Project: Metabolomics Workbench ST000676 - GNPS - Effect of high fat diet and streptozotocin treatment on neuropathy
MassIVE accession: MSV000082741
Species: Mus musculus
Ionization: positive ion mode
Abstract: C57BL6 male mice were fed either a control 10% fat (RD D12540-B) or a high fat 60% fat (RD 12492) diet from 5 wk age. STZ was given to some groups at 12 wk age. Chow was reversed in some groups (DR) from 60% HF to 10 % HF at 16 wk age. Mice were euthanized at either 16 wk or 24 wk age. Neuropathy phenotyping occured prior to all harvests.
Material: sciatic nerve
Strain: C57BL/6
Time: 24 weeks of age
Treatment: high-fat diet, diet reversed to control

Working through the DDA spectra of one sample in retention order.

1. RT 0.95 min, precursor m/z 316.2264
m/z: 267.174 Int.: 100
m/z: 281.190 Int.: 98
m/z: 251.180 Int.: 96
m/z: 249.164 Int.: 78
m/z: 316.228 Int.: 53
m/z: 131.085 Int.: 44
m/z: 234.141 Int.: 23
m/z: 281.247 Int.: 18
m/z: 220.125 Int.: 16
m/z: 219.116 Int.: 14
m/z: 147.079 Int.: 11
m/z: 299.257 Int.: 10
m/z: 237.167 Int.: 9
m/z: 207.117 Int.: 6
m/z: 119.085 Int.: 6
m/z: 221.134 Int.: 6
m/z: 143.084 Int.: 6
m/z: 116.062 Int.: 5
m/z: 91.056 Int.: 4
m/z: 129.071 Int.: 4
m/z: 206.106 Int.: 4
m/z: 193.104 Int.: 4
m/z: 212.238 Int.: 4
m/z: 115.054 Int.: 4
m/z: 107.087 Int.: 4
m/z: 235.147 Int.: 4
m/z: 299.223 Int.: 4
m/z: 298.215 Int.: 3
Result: Best formula C20H29NO2 as [M+H]+; not identified further.
Assigned peaks: 316.228 C20H30NO2+ precursor; 281.190 C20H25O+ (loss of H2O + NH3); 267.174 C19H23O+ (loss of CH7NO); 251.180 C19H23+ (loss of CH7NO2); 249.164 C19H21+ (loss of CH9NO2); 234.141 C18H18+•; 220.125 C17H16+•; 147.079 C10H11O+; 131.085 C10H11+; 119.085 C9H11+

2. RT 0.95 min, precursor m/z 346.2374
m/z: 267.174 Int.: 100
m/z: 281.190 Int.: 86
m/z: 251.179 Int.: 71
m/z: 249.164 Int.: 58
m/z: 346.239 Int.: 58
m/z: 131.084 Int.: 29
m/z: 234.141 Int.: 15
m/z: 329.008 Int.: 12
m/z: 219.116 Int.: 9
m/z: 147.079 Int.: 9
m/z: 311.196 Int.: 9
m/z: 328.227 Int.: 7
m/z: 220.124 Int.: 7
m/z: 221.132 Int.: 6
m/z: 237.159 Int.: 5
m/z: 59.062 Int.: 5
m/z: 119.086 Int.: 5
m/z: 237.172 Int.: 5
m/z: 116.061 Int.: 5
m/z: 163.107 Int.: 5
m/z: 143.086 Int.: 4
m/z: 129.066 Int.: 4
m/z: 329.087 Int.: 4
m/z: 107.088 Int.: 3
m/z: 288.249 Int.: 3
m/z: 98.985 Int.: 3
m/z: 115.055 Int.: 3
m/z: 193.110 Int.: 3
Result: Tentative composition C21H32NO3+. Confidence 0.75.
Assigned peaks: 346.239 C21H32NO3+ precursor; 328.227 C21H30NO2+ (loss of H2O); 281.190 C20H25O+ (loss of CH7NO2); 267.174 C19H23O+ (loss of C2H9NO2); 251.179 C19H23+ (loss of C2H9NO3); 249.164 C19H21+ (loss of C2H11NO3); 234.141 C18H18+•; 147.079 C10H11O+; 143.086 C11H11+; 119.086 C9H11+

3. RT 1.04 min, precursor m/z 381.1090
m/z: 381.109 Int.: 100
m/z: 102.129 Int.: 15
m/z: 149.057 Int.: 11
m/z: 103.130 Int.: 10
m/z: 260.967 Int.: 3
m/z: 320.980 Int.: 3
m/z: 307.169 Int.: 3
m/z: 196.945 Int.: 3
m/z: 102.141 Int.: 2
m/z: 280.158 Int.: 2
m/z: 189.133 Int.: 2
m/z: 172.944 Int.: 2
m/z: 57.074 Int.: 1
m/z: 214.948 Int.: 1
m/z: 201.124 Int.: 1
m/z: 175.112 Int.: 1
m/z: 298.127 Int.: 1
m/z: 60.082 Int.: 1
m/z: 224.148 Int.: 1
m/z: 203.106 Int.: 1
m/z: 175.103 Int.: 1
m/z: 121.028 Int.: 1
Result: Not annotated.

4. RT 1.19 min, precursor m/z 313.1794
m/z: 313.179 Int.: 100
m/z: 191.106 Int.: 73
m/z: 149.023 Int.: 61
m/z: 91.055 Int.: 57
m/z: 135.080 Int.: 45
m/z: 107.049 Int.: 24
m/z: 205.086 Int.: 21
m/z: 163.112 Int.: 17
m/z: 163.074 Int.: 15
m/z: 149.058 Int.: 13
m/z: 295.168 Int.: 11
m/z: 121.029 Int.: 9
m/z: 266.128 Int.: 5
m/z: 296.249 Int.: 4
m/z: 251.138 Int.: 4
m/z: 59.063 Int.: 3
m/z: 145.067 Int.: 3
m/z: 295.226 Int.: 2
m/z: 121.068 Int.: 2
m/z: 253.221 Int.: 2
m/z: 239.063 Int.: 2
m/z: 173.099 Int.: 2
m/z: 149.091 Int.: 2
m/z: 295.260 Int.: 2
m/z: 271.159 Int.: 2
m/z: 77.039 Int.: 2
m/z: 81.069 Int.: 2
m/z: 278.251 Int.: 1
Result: Ion formula C20H25O3+; adduct and structure open. Confidence 0.98.
Assigned peaks: 313.179 C20H25O3+ precursor; 295.168 C20H23O2+ (loss of H2O); 205.086 C12H13O3+; 191.106 C12H15O2+; 163.112 C11H15O+; 149.023 C8H5O3+; 135.080 C9H11O+; 121.029 C7H5O2+; 107.049 C7H7O+; 91.055 C7H7+

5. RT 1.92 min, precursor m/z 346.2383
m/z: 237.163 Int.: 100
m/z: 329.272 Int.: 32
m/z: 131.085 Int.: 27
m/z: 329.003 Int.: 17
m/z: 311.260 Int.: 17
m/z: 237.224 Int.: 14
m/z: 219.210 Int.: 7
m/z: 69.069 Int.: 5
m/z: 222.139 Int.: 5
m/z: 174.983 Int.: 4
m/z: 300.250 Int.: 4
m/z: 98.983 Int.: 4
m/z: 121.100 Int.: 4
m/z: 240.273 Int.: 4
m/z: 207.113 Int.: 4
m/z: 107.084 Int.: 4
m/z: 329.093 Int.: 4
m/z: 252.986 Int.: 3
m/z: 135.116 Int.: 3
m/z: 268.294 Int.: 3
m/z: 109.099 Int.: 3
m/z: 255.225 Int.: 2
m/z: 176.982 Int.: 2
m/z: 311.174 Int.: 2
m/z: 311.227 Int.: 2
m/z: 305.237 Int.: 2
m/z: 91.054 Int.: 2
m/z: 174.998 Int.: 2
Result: Ion formula C21H32NO3+; adduct and structure open. Confidence 0.91.
Chance of each structure for C21H28O3 [M+NH4]+: COC1CCc2c(ccc3c2CCC2(C)C(OC(C)=O)CCC32)C1: 0.15; CCC(=O)OC1CCC2c3ccc4c(c3CCC12C)CCC(O)C4: 0.10; not listed: 0.75
Assigned peaks: 237.163 C18H21+; 219.210 C16H27+; 131.085 C10H11+; 69.069 C5H9+

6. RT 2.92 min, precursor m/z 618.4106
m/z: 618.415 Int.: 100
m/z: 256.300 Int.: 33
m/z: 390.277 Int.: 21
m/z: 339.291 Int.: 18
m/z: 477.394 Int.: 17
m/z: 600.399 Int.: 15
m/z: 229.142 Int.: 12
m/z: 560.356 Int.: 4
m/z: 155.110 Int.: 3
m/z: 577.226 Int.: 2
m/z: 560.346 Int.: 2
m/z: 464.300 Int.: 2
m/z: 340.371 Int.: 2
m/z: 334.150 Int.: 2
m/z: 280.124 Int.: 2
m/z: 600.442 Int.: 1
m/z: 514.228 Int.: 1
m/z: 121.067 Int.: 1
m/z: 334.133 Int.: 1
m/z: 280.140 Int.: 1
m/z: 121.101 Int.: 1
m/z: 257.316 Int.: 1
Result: phosphatidylethanolamine; PE 27:2; C32H60NO8P; [M+H]+. Sum composition; the individual chains are not resolved.
Assigned peaks: 618.415 C32H61NO8P+ precursor; 600.399 C32H59NO7P+ (loss of H2O); 477.394 C30H53O4+; 390.277 C20H41NO4P+; 339.291 C21H39O3+; 256.300 C17H38N+

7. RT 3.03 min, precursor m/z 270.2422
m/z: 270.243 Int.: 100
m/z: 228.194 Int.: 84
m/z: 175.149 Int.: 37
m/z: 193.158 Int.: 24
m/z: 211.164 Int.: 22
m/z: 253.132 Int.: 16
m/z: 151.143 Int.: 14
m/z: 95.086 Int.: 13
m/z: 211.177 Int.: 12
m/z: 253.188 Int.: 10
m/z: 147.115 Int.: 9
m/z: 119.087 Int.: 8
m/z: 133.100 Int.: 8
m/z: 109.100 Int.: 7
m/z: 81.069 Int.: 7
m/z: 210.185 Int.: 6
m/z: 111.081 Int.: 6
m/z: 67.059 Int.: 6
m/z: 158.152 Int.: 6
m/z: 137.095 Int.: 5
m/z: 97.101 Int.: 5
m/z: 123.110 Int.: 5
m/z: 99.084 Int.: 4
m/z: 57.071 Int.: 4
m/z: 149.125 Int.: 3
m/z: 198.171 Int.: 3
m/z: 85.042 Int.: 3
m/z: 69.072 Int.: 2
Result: Ion formula C16H32NO2+; adduct and structure open. Confidence 0.98.
Assigned peaks: 270.243 C16H32NO2+ precursor; 228.194 C13H26NO2+ (loss of C3H6); 210.185 C13H24NO+ (loss of C3H8O); 193.158 C13H21O+ (loss of C3H11NO); 175.149 C13H19+ (loss of C3H13NO2); 133.100 C10H13+; 111.081 C7H11O+; 109.100 C8H13+; 97.101 C7H13+; 95.086 C7H11+; 81.069 C6H9+

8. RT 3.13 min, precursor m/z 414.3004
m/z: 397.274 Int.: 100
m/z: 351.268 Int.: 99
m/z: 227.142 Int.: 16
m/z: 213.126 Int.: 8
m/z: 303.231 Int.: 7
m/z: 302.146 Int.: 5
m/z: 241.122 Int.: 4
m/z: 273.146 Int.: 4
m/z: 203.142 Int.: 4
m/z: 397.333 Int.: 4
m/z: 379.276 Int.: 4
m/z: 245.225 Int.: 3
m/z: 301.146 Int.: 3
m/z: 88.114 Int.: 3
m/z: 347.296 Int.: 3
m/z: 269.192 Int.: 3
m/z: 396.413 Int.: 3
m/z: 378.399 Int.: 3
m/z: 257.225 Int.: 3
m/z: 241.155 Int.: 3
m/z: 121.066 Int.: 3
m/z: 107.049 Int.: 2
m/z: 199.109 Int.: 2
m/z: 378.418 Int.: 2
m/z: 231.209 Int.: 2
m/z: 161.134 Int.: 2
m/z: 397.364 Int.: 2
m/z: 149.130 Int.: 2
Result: Ion formula C26H40NO3+; adduct and structure open. Confidence 0.98.
Assigned peaks: 397.274 C26H37O3+ (loss of NH3); 351.268 C25H35O+ (loss of CH5NO2); 303.231 C20H31O2+; 241.122 C16H17O2+; 227.142 C16H19O+; 213.126 C15H17O+

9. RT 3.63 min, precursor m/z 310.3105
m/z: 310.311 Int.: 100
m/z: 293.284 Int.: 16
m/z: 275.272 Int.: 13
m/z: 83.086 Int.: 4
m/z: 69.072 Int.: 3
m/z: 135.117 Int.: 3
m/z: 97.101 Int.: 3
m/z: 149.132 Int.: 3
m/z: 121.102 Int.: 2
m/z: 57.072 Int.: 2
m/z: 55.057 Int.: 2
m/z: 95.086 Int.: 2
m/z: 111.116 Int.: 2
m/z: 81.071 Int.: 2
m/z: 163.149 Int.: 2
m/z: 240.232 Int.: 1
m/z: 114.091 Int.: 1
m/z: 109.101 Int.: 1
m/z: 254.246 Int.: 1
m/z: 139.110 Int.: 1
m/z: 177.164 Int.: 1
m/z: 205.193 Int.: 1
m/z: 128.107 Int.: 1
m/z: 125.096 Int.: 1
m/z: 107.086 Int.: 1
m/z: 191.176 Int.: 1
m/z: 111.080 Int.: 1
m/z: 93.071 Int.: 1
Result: Ion formula C20H40NO+; adduct and structure open. Likely class: Fatty Acyls. Confidence 1.00.
Assigned peaks: 310.311 C20H40NO+ precursor; 293.284 C20H37O+ (loss of NH3); 275.272 C20H35+ (loss of H2O + NH3); 240.232 C15H30NO+ (loss of C5H10); 163.149 C12H19+; 149.132 C11H17+; 135.117 C10H15+; 128.107 C7H14NO+; 125.096 C8H13O+; 121.102 C9H13+; 114.091 C6H12NO+; 111.116 C8H15+; 111.080 C7H11O+; 109.101 C8H13+; 107.086 C8H11+; 97.101 C7H13+; 95.086 C7H11+; 93.071 C7H9+; 83.086 C6H11+; 81.071 C6H9+

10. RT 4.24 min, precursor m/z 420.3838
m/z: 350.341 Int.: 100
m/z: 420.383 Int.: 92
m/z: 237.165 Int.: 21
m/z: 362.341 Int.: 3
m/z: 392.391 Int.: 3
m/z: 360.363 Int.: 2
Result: Ion formula C27H50NO2+; adduct and structure open. Confidence 0.97.
Assigned peaks: 420.383 C27H50NO2+ precursor; 350.341 C23H44NO+ (loss of C4H6O)

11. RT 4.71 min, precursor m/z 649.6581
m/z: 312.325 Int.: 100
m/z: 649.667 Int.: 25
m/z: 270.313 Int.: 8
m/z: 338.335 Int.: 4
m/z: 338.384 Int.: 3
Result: Ion formula C42H85N2O2+; adduct and structure open. Likely class: Fatty Acyls. Confidence 0.98.
Assigned peaks: 649.667 C42H85N2O2+ precursor; 312.325 C20H42NO+

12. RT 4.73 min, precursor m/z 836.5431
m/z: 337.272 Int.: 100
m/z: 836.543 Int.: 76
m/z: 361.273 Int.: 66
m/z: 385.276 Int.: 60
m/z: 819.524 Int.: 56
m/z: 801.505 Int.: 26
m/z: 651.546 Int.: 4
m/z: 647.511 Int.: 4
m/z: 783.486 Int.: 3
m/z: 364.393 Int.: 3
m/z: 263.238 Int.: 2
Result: Ion formula C46H79NO10P+; adduct and structure open. Likely class: Glycerophospholipids. Confidence 0.99.
Assigned peaks: 836.543 C46H79NO10P+ precursor; 801.505 C46H74O9P+ (loss of H2O + NH3); 651.546 C40H76O4P+; 361.273 C23H37O3+; 337.272 C21H37O3+
